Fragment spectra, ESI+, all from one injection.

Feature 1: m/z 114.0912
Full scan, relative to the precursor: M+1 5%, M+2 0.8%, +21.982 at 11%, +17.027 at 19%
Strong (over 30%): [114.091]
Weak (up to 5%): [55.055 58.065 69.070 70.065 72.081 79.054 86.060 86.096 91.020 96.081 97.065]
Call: Ion formula C6H12NO+; adduct and structure open. Confidence 1.00. RT = 2542 s.
Assigned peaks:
m/z 114.091 precursor
m/z 97.065 C6H9O+
m/z 96.081 C6H10N+
m/z 86.096 C5H12N+
m/z 86.060 C4H8NO+
m/z 79.054 C6H7+
m/z 72.081 C4H10N+
m/z 70.065 C4H8N+
m/z 69.070 C5H9+
m/z 58.065 C3H8N+
m/z 55.055 C4H7+

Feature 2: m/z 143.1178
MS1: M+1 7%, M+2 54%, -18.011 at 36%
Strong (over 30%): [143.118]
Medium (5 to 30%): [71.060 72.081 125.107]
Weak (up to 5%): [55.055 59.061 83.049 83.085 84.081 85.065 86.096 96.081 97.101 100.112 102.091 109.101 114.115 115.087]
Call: Ion formula C7H15N2O+; adduct and structure open. Confidence 0.92. RT = 2546 s.
Assigned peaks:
m/z 143.118 precursor
m/z 125.107 C7H13N2+
m/z 115.087 C5H11N2O+
m/z 102.091 C5H12NO+
m/z 100.112 C6H14N+
m/z 96.081 C6H10N+
m/z 86.096 C5H12N+
m/z 85.065 C5H9O+
m/z 84.081 C5H10N+
m/z 83.085 C6H11+
m/z 72.081 C4H10N+
m/z 71.060 C3H7N2+
m/z 59.061 C2H7N2+
m/z 55.055 C4H7+

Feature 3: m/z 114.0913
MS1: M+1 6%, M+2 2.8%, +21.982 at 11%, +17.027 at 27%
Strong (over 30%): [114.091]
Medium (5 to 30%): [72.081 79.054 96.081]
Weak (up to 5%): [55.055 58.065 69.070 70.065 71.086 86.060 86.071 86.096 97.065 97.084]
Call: Ion formula C6H12NO+; adduct and structure open. Confidence 1.00. RT = 2549 s.
Assigned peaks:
m/z 114.091 precursor
m/z 97.065 C6H9O+
m/z 96.081 C6H10N+
m/z 86.096 C5H12N+
m/z 86.060 C4H8NO+
m/z 79.054 C6H7+
m/z 72.081 C4H10N+
m/z 71.086 C5H11+
m/z 70.065 C4H8N+
m/z 69.070 C5H9+
m/z 58.065 C3H8N+
m/z 55.055 C4H7+

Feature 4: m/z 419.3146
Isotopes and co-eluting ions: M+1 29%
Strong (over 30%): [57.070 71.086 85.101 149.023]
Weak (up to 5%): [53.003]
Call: Formula only (level 4): ion C26H43O4+; adduct uncertain. RT = 2548 s.
Assigned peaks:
m/z 149.023 C8H5O3+
m/z 85.101 C6H13+
m/z 71.086 C5H11+
m/z 57.070 C4H9+

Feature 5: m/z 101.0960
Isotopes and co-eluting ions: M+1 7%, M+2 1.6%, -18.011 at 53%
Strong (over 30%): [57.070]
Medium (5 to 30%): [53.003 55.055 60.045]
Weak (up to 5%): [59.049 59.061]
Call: Likely formula C6H12O ([M+H]+, ion C6H13O+). Confidence 0.91. RT = 2548 s.
Possible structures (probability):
n-Butyl vinyl ether, C=COCCCC as [M+H]+, p=0.16
2-Butoxyethanol, CCCCOCCO as [M+H-H2O]+, p=0.04
1-ethenoxy-2-methylpropane, C=COCC(C)C as [M+H]+, p=0.04
3-methylpentanal, CCC(C)CC=O as [M+H]+, p=0.03
3,3-Dimethylbutyraldehyde, CC(C)(C)CC=O as [M+H]+, p=0.03
something else, p=0.70
Assigned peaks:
m/z 59.049 C3H7O+
m/z 57.070 C4H9+
m/z 55.055 C4H7+

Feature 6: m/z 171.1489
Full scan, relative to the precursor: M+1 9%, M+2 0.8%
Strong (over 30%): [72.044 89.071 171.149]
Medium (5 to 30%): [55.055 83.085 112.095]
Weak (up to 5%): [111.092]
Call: Likely formula C9H18N2O ([M+H]+, ion C9H19N2O+). Confidence 0.91. RT = 2544 s.
Possible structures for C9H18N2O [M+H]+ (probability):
3-Cyclohexyl-1,1-dimethylurea, CN(C)C(=O)NC1CCCCC1, p=0.28
something else, p=0.72
Assigned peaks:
m/z 171.149 precursor
m/z 111.092 C6H11N2+
m/z 89.071 C3H9N2O+
m/z 83.085 C6H11+
m/z 72.044 C3H6NO+
m/z 55.055 C4H7+

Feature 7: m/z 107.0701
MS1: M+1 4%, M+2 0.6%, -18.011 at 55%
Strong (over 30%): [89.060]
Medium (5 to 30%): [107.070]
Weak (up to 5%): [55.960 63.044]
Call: Ion formula C4H11O3+; adduct and structure open. Confidence 1.00. RT = 2543 s.
Possible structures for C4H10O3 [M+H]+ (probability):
Diethylene glycol, OCCOCCO, p=0.11
1,2,4-Butanetriol, OCCC(O)CO, p=0.06
3-methoxypropane-1,2-diol, COCC(O)CO, p=0.03
something else, p=0.80
Assigned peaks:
m/z 107.070 precursor
m/z 89.060 C4H9O2+
m/z 63.044 C2H7O2+

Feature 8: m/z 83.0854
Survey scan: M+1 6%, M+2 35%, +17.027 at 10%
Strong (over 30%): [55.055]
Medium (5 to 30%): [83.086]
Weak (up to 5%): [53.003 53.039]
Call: Ion formula C6H11+; adduct and structure open. Confidence 0.99. RT = 2546 s.
Assigned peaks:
m/z 83.086 precursor
m/z 55.055 C4H7+
m/z 53.039 C4H5+

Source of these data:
Source: Mus musculus
Mass spectrometer: Thermo Exactive Plus Orbitrap
Method: HILIC, positive mode
Material: bone marrow-derived macrophages
Treatment: cystine starvation plus LPS
Genotype: wild type
Time: 9 h
Sample: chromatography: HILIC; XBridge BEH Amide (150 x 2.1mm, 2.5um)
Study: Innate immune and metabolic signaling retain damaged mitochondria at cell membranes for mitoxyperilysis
